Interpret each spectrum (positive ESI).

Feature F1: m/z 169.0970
81.0704: 604 = C6H9+ (C2H4N2O2 lost)
95.0859: 460 = C7H11+ (CH2N2O2 lost)
98.0605: 1398 = C5H8NO+ (C3H5NO lost)
109.0652: 1244 = C7H9O+ (CH4N2O lost)
123.0808: 785
128.0195: 482
141.1023: 611 = C7H13N2O+ (CO lost)
151.0753: 468
154.0737: 2741 = C7H10N2O2+•
169.0973: 9999 = C8H13N2O2+ (precursor)
Call: Ion C8H13N2O2+, likely [M+H]+ of C8H12N2O2; structure open. (p = 0.91). Retention 0.6 min.

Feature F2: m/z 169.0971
81.0706: 814 = C6H9+ (C2H4N2O2 lost)
95.0860: 573 = C7H11+ (CH2N2O2 lost)
98.0605: 1481 = C5H8NO+ (C3H5NO lost)
109.0651: 1227 = C7H9O+ (CH4N2O lost)
123.0806: 773
128.0194: 615
141.1023: 562 = C7H13N2O+ (CO lost)
151.0754: 617
154.0737: 2976 = C7H10N2O2+•
169.0972: 9999 = C8H13N2O2+ (precursor)
Call: Ion C8H13N2O2+, likely [M+H]+ of C8H12N2O2; structure open. (p = 0.89). Retention 0.7 min.

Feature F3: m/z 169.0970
81.0705: 713 = C6H9+ (C2H4N2O2 lost)
86.9563: 513
95.0860: 387 = C7H11+ (CH2N2O2 lost)
98.0605: 1235 = C5H8NO+ (C3H5NO lost)
109.0651: 1367 = C7H9O+ (CH4N2O lost)
113.9640: 726
123.0807: 722
141.1022: 717 = C7H13N2O+ (CO lost)
154.0737: 2700 = C7H10N2O2+•
169.0972: 9999 = C8H13N2O2+ (precursor)
Call: Ion C8H13N2O2+, likely [M+H]+ of C8H12N2O2; structure open. (p = 0.90). Retention 0.8 min.

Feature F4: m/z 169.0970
81.0705: 745 = C6H9+ (C2H4N2O2 lost)
95.0859: 449 = C7H11+ (CH2N2O2 lost)
98.0605: 1236 = C5H8NO+ (C3H5NO lost)
109.0651: 1067 = C7H9O+ (CH4N2O lost)
123.0807: 651
141.1022: 616 = C7H13N2O+ (CO lost)
151.0752: 406
151.0866: 529 = C8H11N2O+ (H2O lost)
154.0736: 1960 = C7H10N2O2+•
169.0972: 9999 = C8H13N2O2+ (precursor)
Call: Ion C8H13N2O2+, likely [M+H]+ of C8H12N2O2; structure open. (p = 0.90). Retention 0.9 min.

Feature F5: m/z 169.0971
81.0706: 561 = C6H9+ (C2H4N2O2 lost)
86.9563: 465
95.0859: 448 = C7H11+ (CH2N2O2 lost)
98.0605: 1554 = C5H8NO+ (C3H5NO lost)
109.0651: 1261 = C7H9O+ (CH4N2O lost)
123.0806: 912
141.1022: 576 = C7H13N2O+ (CO lost)
151.0754: 422
154.0737: 2607 = C7H10N2O2+•
169.0973: 9999 = C8H13N2O2+ (precursor)
Call: Ion C8H13N2O2+, likely [M+H]+ of C8H12N2O2; structure open. (p = 0.91). Retention 1.1 min.

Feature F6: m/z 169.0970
81.0705: 685 = C6H9+ (C2H4N2O2 lost)
86.9563: 434
95.0862: 470 = C7H11+ (CH2N2O2 lost)
98.0605: 1608 = C5H8NO+ (C3H5NO lost)
109.0651: 1101 = C7H9O+ (CH4N2O lost)
123.0807: 729
141.1023: 595 = C7H13N2O+ (CO lost)
151.0753: 475
154.0737: 2656 = C7H10N2O2+•
169.0972: 9999 = C8H13N2O2+ (precursor)
Call: Ion C8H13N2O2+, likely [M+H]+ of C8H12N2O2; structure open. (p = 0.91). Retention 1.2 min.

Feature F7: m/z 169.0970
81.0705: 627 = C6H9+ (C2H4N2O2 lost)
86.9563: 395
95.0860: 531 = C7H11+ (CH2N2O2 lost)
98.0605: 1540 = C5H8NO+ (C3H5NO lost)
109.0652: 1077 = C7H9O+ (CH4N2O lost)
123.0806: 817
141.1023: 453 = C7H13N2O+ (CO lost)
151.0753: 465
154.0737: 2446 = C7H10N2O2+•
169.0972: 9999 = C8H13N2O2+ (precursor)
Call: Ion C8H13N2O2+, likely [M+H]+ of C8H12N2O2; structure open. (p = 0.91). Retention 1.2 min.

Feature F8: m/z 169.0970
81.0705: 699 = C6H9+ (C2H4N2O2 lost)
86.9564: 375
95.0859: 408 = C7H11+ (CH2N2O2 lost)
98.0605: 1462 = C5H8NO+ (C3H5NO lost)
109.0653: 1147 = C7H9O+ (CH4N2O lost)
123.0807: 771
141.1022: 680 = C7H13N2O+ (CO lost)
151.0752: 480
154.0737: 2580 = C7H10N2O2+•
169.0973: 9999 = C8H13N2O2+ (precursor)
Call: Ion C8H13N2O2+, likely [M+H]+ of C8H12N2O2; structure open. (p = 0.91). Retention 1.3 min.

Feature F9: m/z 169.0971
81.0705: 776 = C6H9+ (C2H4N2O2 lost)
86.9563: 427
95.0861: 469 = C7H11+ (CH2N2O2 lost)
98.0605: 1395 = C5H8NO+ (C3H5NO lost)
109.0651: 1136 = C7H9O+ (CH4N2O lost)
123.0806: 850
141.1022: 623 = C7H13N2O+ (CO lost)
151.0752: 489
154.0737: 2580 = C7H10N2O2+•
169.0972: 9999 = C8H13N2O2+ (precursor)
Call: Ion C8H13N2O2+, likely [M+H]+ of C8H12N2O2; structure open. (p = 0.92). Retention 1.4 min.

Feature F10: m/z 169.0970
81.0704: 589 = C6H9+ (C2H4N2O2 lost)
86.9561: 375
95.0860: 411 = C7H11+ (CH2N2O2 lost)
98.0604: 1650 = C5H8NO+ (C3H5NO lost)
109.0651: 1214 = C7H9O+ (CH4N2O lost)
123.0806: 687
141.1023: 658 = C7H13N2O+ (CO lost)
151.0752: 568
154.0737: 2649 = C7H10N2O2+•
169.0972: 9999 = C8H13N2O2+ (precursor)
Call: Ion C8H13N2O2+, likely [M+H]+ of C8H12N2O2; structure open. (p = 0.91). Retention 1.6 min.

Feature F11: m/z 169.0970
81.0704: 766 = C6H9+ (C2H4N2O2 lost)
86.9565: 379
95.0860: 534 = C7H11+ (CH2N2O2 lost)
98.0605: 1531 = C5H8NO+ (C3H5NO lost)
109.0652: 1236 = C7H9O+ (CH4N2O lost)
123.0807: 831
141.1023: 390 = C7H13N2O+ (CO lost)
151.0753: 518
154.0736: 2563 = C7H10N2O2+•
169.0972: 9999 = C8H13N2O2+ (precursor)
Call: Ion C8H13N2O2+, likely [M+H]+ of C8H12N2O2; structure open. (p = 0.91). Retention 1.7 min.

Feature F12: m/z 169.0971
81.0705: 730 = C6H9+ (C2H4N2O2 lost)
86.9565: 411
95.0860: 537 = C7H11+ (CH2N2O2 lost)
98.0606: 1583 = C5H8NO+ (C3H5NO lost)
109.0652: 1210 = C7H9O+ (CH4N2O lost)
123.0807: 771
141.1023: 612 = C7H13N2O+ (CO lost)
151.0753: 499
154.0737: 2649 = C7H10N2O2+•
169.0973: 9999 = C8H13N2O2+ (precursor)
Call: Ion C8H13N2O2+, likely [M+H]+ of C8H12N2O2; structure open. (p = 0.91). Retention 1.8 min.

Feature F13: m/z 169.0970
81.0705: 781 = C6H9+ (C2H4N2O2 lost)
86.9563: 476
95.0861: 474 = C7H11+ (CH2N2O2 lost)
98.0604: 1711 = C5H8NO+ (C3H5NO lost)
109.0651: 1207 = C7H9O+ (CH4N2O lost)
123.0805: 891
141.1022: 716 = C7H13N2O+ (CO lost)
151.0753: 664
154.0736: 2359 = C7H10N2O2+•
169.0972: 9999 = C8H13N2O2+ (precursor)
Call: Ion C8H13N2O2+, likely [M+H]+ of C8H12N2O2; structure open. (p = 0.91). Retention 1.9 min.

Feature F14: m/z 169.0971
81.0705: 872 = C6H9+ (C2H4N2O2 lost)
86.9565: 465
95.0860: 576 = C7H11+ (CH2N2O2 lost)
98.0605: 1610 = C5H8NO+ (C3H5NO lost)
109.0652: 1581 = C7H9O+ (CH4N2O lost)
123.0807: 978
141.1024: 726 = C7H13N2O+ (CO lost)
151.0753: 562
154.0738: 2856 = C7H10N2O2+•
169.0974: 9999 = C8H13N2O2+ (precursor)
Call: Ion C8H13N2O2+, likely [M+H]+ of C8H12N2O2; structure open. (p = 0.91). Retention 2.0 min.

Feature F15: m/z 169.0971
81.0705: 897 = C6H9+ (C2H4N2O2 lost)
86.9564: 546
95.0861: 559 = C7H11+ (CH2N2O2 lost)
98.0605: 1588 = C5H8NO+ (C3H5NO lost)
109.0651: 1479 = C7H9O+ (CH4N2O lost)
123.0806: 1014
141.1022: 717 = C7H13N2O+ (CO lost)
151.0752: 594
154.0737: 2505 = C7H10N2O2+•
169.0972: 9999 = C8H13N2O2+ (precursor)
Call: Ion C8H13N2O2+, likely [M+H]+ of C8H12N2O2; structure open. (p = 0.91). Retention 2.1 min.

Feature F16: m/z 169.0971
81.0705: 872 = C6H9+ (C2H4N2O2 lost)
86.9564: 556
95.0860: 619 = C7H11+ (CH2N2O2 lost)
98.0605: 1546 = C5H8NO+ (C3H5NO lost)
109.0651: 1582 = C7H9O+ (CH4N2O lost)
123.0807: 1010
141.1023: 501 = C7H13N2O+ (CO lost)
151.0752: 542
154.0737: 2903 = C7H10N2O2+•
169.0973: 9999 = C8H13N2O2+ (precursor)
Call: Ion C8H13N2O2+, likely [M+H]+ of C8H12N2O2; structure open. (p = 0.91). Retention 2.2 min.

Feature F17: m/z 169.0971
81.0706: 675 = C6H9+ (C2H4N2O2 lost)
86.9564: 587
95.0859: 410 = C7H11+ (CH2N2O2 lost)
98.0604: 1537 = C5H8NO+ (C3H5NO lost)
109.0652: 1343 = C7H9O+ (CH4N2O lost)
123.0806: 971
141.1022: 503 = C7H13N2O+ (CO lost)
151.0753: 528
154.0737: 2617 = C7H10N2O2+•
169.0973: 9999 = C8H13N2O2+ (precursor)
Call: Ion C8H13N2O2+, likely [M+H]+ of C8H12N2O2; structure open. (p = 0.91). Retention 2.3 min.

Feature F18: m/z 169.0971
81.0705: 789 = C6H9+ (C2H4N2O2 lost)
86.9564: 713
95.0861: 496 = C7H11+ (CH2N2O2 lost)
98.0605: 1500 = C5H8NO+ (C3H5NO lost)
109.0651: 1220 = C7H9O+ (CH4N2O lost)
123.0807: 976
141.1022: 606 = C7H13N2O+ (CO lost)
151.0752: 526
154.0738: 2793 = C7H10N2O2+•
169.0972: 9999 = C8H13N2O2+ (precursor)
Call: Ion C8H13N2O2+, likely [M+H]+ of C8H12N2O2; structure open. (p = 0.91). Retention 2.4 min.

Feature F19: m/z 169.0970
81.0705: 842 = C6H9+ (C2H4N2O2 lost)
86.9564: 624
95.0860: 480 = C7H11+ (CH2N2O2 lost)
98.0605: 1728 = C5H8NO+ (C3H5NO lost)
109.0652: 1588 = C7H9O+ (CH4N2O lost)
123.0806: 881
141.1022: 714 = C7H13N2O+ (CO lost)
151.0753: 543
154.0737: 2790 = C7H10N2O2+•
169.0973: 9999 = C8H13N2O2+ (precursor)
Call: Ion C8H13N2O2+, likely [M+H]+ of C8H12N2O2; structure open. (p = 0.91). Retention 2.5 min.

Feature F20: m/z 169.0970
81.0705: 954 = C6H9+ (C2H4N2O2 lost)
86.9564: 791
86.9644: 509
98.0606: 1640 = C5H8NO+ (C3H5NO lost)
109.0652: 1557 = C7H9O+ (CH4N2O lost)
123.0807: 1116
141.1024: 618 = C7H13N2O+ (CO lost)
151.0752: 552
154.0737: 2514 = C7H10N2O2+•
169.0973: 9999 = C8H13N2O2+ (precursor)
Call: Ion C8H13N2O2+, likely [M+H]+ of C8H12N2O2; structure open. (p = 0.91). Retention 2.8 min.

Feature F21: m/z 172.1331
81.0704: 483 = C6H9+ (C3H9NO2 lost)
83.0861: 405 = C6H11+ (C3H7NO2 lost)
95.0861: 731 = C7H11+ (C2H7NO2 lost)
109.1015: 9999 = C8H13+ (CH5NO2 lost)
111.0807: 426 = C7H11O+ (C2H7NO lost)
119.0859: 799 = C9H11+ (2 H2O + NH3 lost)
130.9664: 990
137.0961: 673 = C9H13O+ (H2O + NH3 lost)
148.9771: 1124
155.1067: 1871 = C9H15O2+ (NH3 lost)
Call: Ion C9H18NO2+, likely [M+NH4]+ of C9H14O2; structure open. (p = 0.82). Retention 4.0 min.

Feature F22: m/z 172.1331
81.0705: 482 = C6H9+ (C3H9NO2 lost)
83.0861: 444 = C6H11+ (C3H7NO2 lost)
95.0860: 683 = C7H11+ (C2H7NO2 lost)
109.1015: 9999 = C8H13+ (CH5NO2 lost)
111.0807: 455 = C7H11O+ (C2H7NO lost)
119.0857: 857 = C9H11+ (2 H2O + NH3 lost)
130.9665: 696
137.0961: 643 = C9H13O+ (H2O + NH3 lost)
148.9771: 689
155.1067: 1733 = C9H15O2+ (NH3 lost)
Call: Ion C9H18NO2+, likely [M+NH4]+ of C9H14O2; structure open. (p = 0.83). Retention 4.2 min.

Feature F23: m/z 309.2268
80.9484: 1972
82.9453: 553
99.0809: 820 = C6H11O+
117.0912: 9999 = C6H13O2+
175.1332: 1910 = C9H19O3+
245.0715: 644
309.2284: 700 = C15H33O6+ (precursor)
Call: Ion C15H33O6+, likely [M+H]+ of C15H32O6; structure open. Class: Organooxygen compounds. (p = 0.96). Retention 5.4 min.
Ranked candidates for C15H32O6 [M+H]+: PPG (5), CC(O)COC(C)COC(C)COC(C)COC(C)CO (0.19) | OCCCOCCCOCCCOCCCOCCCO (0.10) | CC(O)COCC(C)OC(C)COCC(C)OC(C)CO (0.08) | CC(O)COC(C)COCC(C)OCC(C)OCC(C)O (0.05) | CC(O)COCC(C)OCC(C)OCC(C)OCC(C)O (in silico) (0.03) | not listed (0.55)

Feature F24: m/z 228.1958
81.0705: 4160 = C6H9+
83.0861: 3418 = C6H11+
93.0702: 1071 = C7H9+
95.0860: 9999 = C7H11+
97.1017: 2156 = C7H13+
109.1016: 5361 = C8H13+
119.0858: 1494 = C9H11+
133.1013: 2093 = C10H13+ (C3H13NO2 lost)
175.1481: 6948 = C13H19+ (2 H2O + NH3 lost)
193.1587: 2428 = C13H21O+ (H2O + NH3 lost)
Call: The ion is C13H26NO2+. Class: Fatty Acyls. (p = 1.00). Retention 8.0 min.

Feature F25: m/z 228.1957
81.0705: 4040 = C6H9+
83.0861: 2942 = C6H11+
95.0860: 9999 = C7H11+
97.1016: 2707 = C7H13+
109.1015: 6205 = C8H13+
119.0858: 1806 = C9H11+
133.1013: 2154 = C10H13+ (C3H13NO2 lost)
147.1169: 1446 = C11H15+ (C2H11NO2 lost)
175.1481: 6918 = C13H19+ (2 H2O + NH3 lost)
193.1588: 2820 = C13H21O+ (H2O + NH3 lost)
Call: The ion is C13H26NO2+. (p = 1.00). Retention 8.1 min.

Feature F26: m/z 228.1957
81.0705: 3750 = C6H9+
83.0861: 3449 = C6H11+
93.0703: 1266 = C7H9+
95.0860: 9999 = C7H11+
97.1016: 2671 = C7H13+
109.1015: 6196 = C8H13+
119.0857: 1930 = C9H11+
133.1013: 2192 = C10H13+ (C3H13NO2 lost)
175.1481: 6933 = C13H19+ (2 H2O + NH3 lost)
193.1587: 2588 = C13H21O+ (H2O + NH3 lost)
Call: The ion is C13H26NO2+. (p = 1.00). Retention 8.1 min.

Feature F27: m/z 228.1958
81.0705: 3818 = C6H9+
83.0861: 3342 = C6H11+
95.0860: 9999 = C7H11+
97.1016: 2220 = C7H13+
109.1015: 5908 = C8H13+
119.0858: 1760 = C9H11+
133.1013: 2296 = C10H13+ (C3H13NO2 lost)
147.1169: 1118 = C11H15+ (C2H11NO2 lost)
175.1482: 6015 = C13H19+ (2 H2O + NH3 lost)
193.1587: 2671 = C13H21O+ (H2O + NH3 lost)
Call: The ion is C13H26NO2+. Class: Fatty Acyls. (p = 1.00). Retention 8.3 min.

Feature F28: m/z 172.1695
85.1015: 150 = C6H13+ (C4H9NO lost)
88.0762: 2071 = C4H10NO+ (C6H12 lost)
88.9531: 124
102.0917: 1230 = C5H12NO+ (C5H10 lost)
107.9507: 168
109.1015: 130 = C8H13+ (C2H9NO lost)
116.1072: 339 = C6H14NO+ (C4H8 lost)
130.9666: 519
148.9772: 574
172.1695: 9999 = C10H22NO+ (precursor)
Call: Ion C10H22NO+, likely [M+H]+ of C10H21NO; structure open. (p = 0.99). Retention 8.9 min.
Ranked candidates for C10H21NO [M+H]+: Decanamide, CCCCCCCCCC(N)=O (0.12) | N,N-Dimethyloctanamide, CCCCCCCC(=O)N(C)C (0.07) | not listed (0.81)

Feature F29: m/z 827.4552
184.0732: 418 = C9H12O4+•
218.2220: 410
571.3256: 783 = C31H48NaO8+
644.2353: 453
705.3906: 410
723.4116: 2795
747.8257: 453
791.4334: 674
809.4415: 1277
827.4554: 9999 = C44H68NaO13+ (precursor)
Call: Okadaic acid, C=C1C(O)C2OC3(CCC(C=CC(C)C4CC(C)=CC5(OC(CC(C)(O)C(=O)O)CCC5O)O4)O3)CCC2OC1C(O)CC(C)C1OC2(CCCCO2)CCC1C or a close isomer (C44H68O13, [M+Na]+). Another ion of the same compound would help confirm this. (p = 0.91). Retention 9.7 min.

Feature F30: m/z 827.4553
443.2439: 235 = C26H35O6+
571.3247: 669 = C31H48NaO8+
595.3248: 419 = C33H48NaO8+
705.4003: 243
721.4335: 153 = C43H61O9+
723.4077: 3759 = C40H60NaO10+
781.4473: 245
791.4327: 645
809.4432: 1532
827.4552: 9999 = C44H68NaO13+ (precursor)
Call: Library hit: Okadaic acid; C44H68O13; [M+Na]+; C=C1C(O)C2OC3(CCC(C=CC(C)C4CC(C)=CC5(OC(CC(C)(O)C(=O)O)CCC5O)O4)O3)CCC2OC1C(O)CC(C)C1OC2(CCCCO2)CCC1C. A positional isomer or stereoisomer could give the same spectrum. Retention 9.8 min.

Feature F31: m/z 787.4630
81.0705: 4475 = C6H9+
95.0496: 3086 = C6H7O+
95.0860: 3376 = C7H11+
111.0808: 9999 = C7H11O+
119.0858: 3708 = C9H11+
133.1013: 4458 = C10H13+
145.1013: 5478 = C11H13+
169.1223: 4262 = C10H17O2+
223.1688: 3205 = C14H23O2+
267.1222: 5942 = C14H19O5+
Call: The ion is C44H67O12+. (p = 1.00). Retention 9.8 min.
Ranked candidates: Okadaic acid, C=C1C(O)C2OC3(CCC(C=CC(C)C4CC(C)=CC5(OC(CC(C)(O)C(=O)O)CCC5O)O4)O3)CCC2OC1C(O)CC(C)C1OC2(CCCCO2)CCC1C as [M+H-H2O]+ (0.30) | C=C1C(O)C2OC3(CCC(C=CC(C)C4CC(C)=CC5(OC(CC(C)C(=O)O)CCC5=O)O4)O3)CCC2OC1C(O)CC(C)C1OC2(CCCCO2)CCC1C as [M+H]+ (in silico) (0.05) | C=C1C(O)C2OC3(CCC(C=CC(C)C4CC(C)=CC5(CCC(O)C(CC(C)(O)C(=O)O)O5)O4)O3)CCC2OC1C(O)CC(C)C1OC2(CCCCO2)CCC1C as [M+H-H2O]+ (0.04) | not listed (0.61)

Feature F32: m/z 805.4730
81.0705: 3672 = C6H9+
85.0653: 3203 = C5H9O+
95.0860: 3332 = C7H11+
111.0808: 9999 = C7H11O+
119.0858: 4355 = C9H11+
133.1014: 3444 = C10H13+
145.1012: 6205 = C11H13+
147.1169: 3444 = C11H15+
169.1222: 4497 = C10H17O2+
267.1225: 3940 = C14H19O5+
Call: Okadaic acid, C44H68O13, [M+H]+, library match (level 2). SMILES C=C1C(O)C2OC3(CCC(C=CC(C)C4CC(C)=CC5(OC(CC(C)(O)C(=O)O)CCC5O)O4)O3)CCC2OC1C(O)CC(C)C1OC2(CCCCO2)CCC1C. Retention 9.8 min.

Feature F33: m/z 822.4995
81.0705: 3545 = C6H9+
85.0654: 3418 = C5H9O+
111.0808: 9999 = C7H11O+
145.1012: 5195 = C11H13+
169.1224: 5551 = C10H17O2+
223.1689: 4167 = C14H23O2+
267.1223: 5234 = C14H19O5+
305.2110: 3672 = C19H29O3+
733.4313: 3828 = C44H61O9+ (H11NO4 lost)
751.4435: 4013 = C44H63O10+ (H9NO3 lost)
Call: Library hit: Okadaic acid; C44H68O13; [M+NH4]+; C=C1C(O)C2OC3(CCC(C=CC(C)C4CC(C)=CC5(OC(CC(C)(O)C(=O)O)CCC5O)O4)O3)CCC2OC1C(O)CC(C)C1OC2(CCCCO2)CCC1C. Stereochemistry is not determined. Retention 9.9 min.

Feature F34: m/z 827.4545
443.2390: 142 = C33H31O+
571.3243: 774 = C31H48NaO8+
595.3244: 441 = C33H48NaO8+
705.4000: 155
721.4280: 130 = C41H62NaO9+
723.4077: 3423 = C40H60NaO10+
781.4500: 230 = C43H66NaO11+ (CH2O2 lost)
791.4337: 552
809.4445: 1465 = C44H66NaO12+ (H2O lost)
827.4551: 9999 = C44H68NaO13+ (precursor)
Call: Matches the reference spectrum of Okadaic acid. Formula C44H68O13, ion [M+Na]+, structure C=C1C(O)C2OC3(CCC(C=CC(C)C4CC(C)=CC5(OC(CC(C)(O)C(=O)O)CCC5O)O4)O3)CCC2OC1C(O)CC(C)C1OC2(CCCCO2)CCC1C. Retention 10.0 min.

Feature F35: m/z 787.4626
81.0703: 4467 = C6H9+
107.0858: 3779 = C8H11+
111.0808: 9999 = C7H11O+
119.0860: 4821 = C9H11+
133.1014: 4550 = C10H13+
145.1013: 5000 = C11H13+
169.1221: 4462 = C10H17O2+
184.0733: 6137
223.1697: 3632 = C14H23O2+
267.1220: 5771
Call: Level 2: Okadaic acid | C44H68O13 | [M+H-H2O]+ | C=C1C(O)C2OC3(CCC(C=CC(C)C4CC(C)=CC5(OC(CC(C)(O)C(=O)O)CCC5O)O4)O3)CCC2OC1C(O)CC(C)C1OC2(CCCCO2)CCC1C Isomers are not excluded. Retention 10.0 min.

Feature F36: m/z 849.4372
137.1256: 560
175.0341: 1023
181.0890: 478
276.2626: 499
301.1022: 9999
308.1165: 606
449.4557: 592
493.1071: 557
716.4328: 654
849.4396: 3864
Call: No confident match or formula. Retention 10.0 min.

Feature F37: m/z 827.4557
75.1041: 224
184.0743: 775 = C9H12O4+•
453.9836: 237
529.7366: 238
571.3264: 555
595.3263: 274
723.4071: 2654 = C40H60NaO10+
791.4362: 397
809.4501: 1343
827.4550: 9999 = C44H68NaO13+ (precursor)
Call: Okadaic acid, C=C1C(O)C2OC3(CCC(C=CC(C)C4CC(C)=CC5(OC(CC(C)(O)C(=O)O)CCC5O)O4)O3)CCC2OC1C(O)CC(C)C1OC2(CCCCO2)CCC1C or a close isomer (C44H68O13, [M+Na]+). Class: Organooxygen compounds. (p = 0.97). Retention 10.0 min.
Ranked candidates for C44H68O13 [M+Na]+: Okadaic acid, C=C1C(O)C2OC3(CCC(C=CC(C)C4CC(C)=CC5(OC(CC(C)(O)C(=O)O)CCC5O)O4)O3)CCC2OC1C(O)CC(C)C1OC2(CCCCO2)CCC1C (0.46) | dinophysistoxin 2, C=C1C(O)C2OC3(CCC(C=CC(C)C4CC(C)=CC5(OC(CC(C)(O)C(=O)O)CCC5O)O4)O3)CCC2OC1C(O)CC(C)C1CCCC2(OCCCC2C)O1 (0.09) | C=C1C(O)C2OC3(CCC(C=CC(C)C4CC(C)=CC5(OC(CC(C)(O)OC=O)CCC5O)O4)O3)CCC2OC1C(O)CC(C)C1OC2(CCCCO2)CCC1C (0.08) | not listed (0.37)

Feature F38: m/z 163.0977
81.0453: 3220 = C4H5N2+ (C4H6N2 lost)
82.0532: 3562
95.0609: 1022 = C5H7N2+ (C3H4N2 lost)
97.0765: 1459 = C5H9N2+ (C3H2N2 lost)
121.0761: 385
122.0715: 9999 = C6H8N3+ (C2H3N lost)
123.0794: 3112 = C6H9N3+•
136.0870: 4067 = C7H10N3+ (HCN lost)
140.0819: 1835
163.0978: 8798 = C8H11N4+ (precursor)
Call: The ion is C8H11N4+. (p = 1.00). Retention 11.0 min.

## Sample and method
Mass spectrometer: Q Exactive
Material: brevetoxin and okadaic acid standard mix
Setting: coastal pier, red tide bloom
Run type: standard
Dose: 1000 ng/mL
Dataset: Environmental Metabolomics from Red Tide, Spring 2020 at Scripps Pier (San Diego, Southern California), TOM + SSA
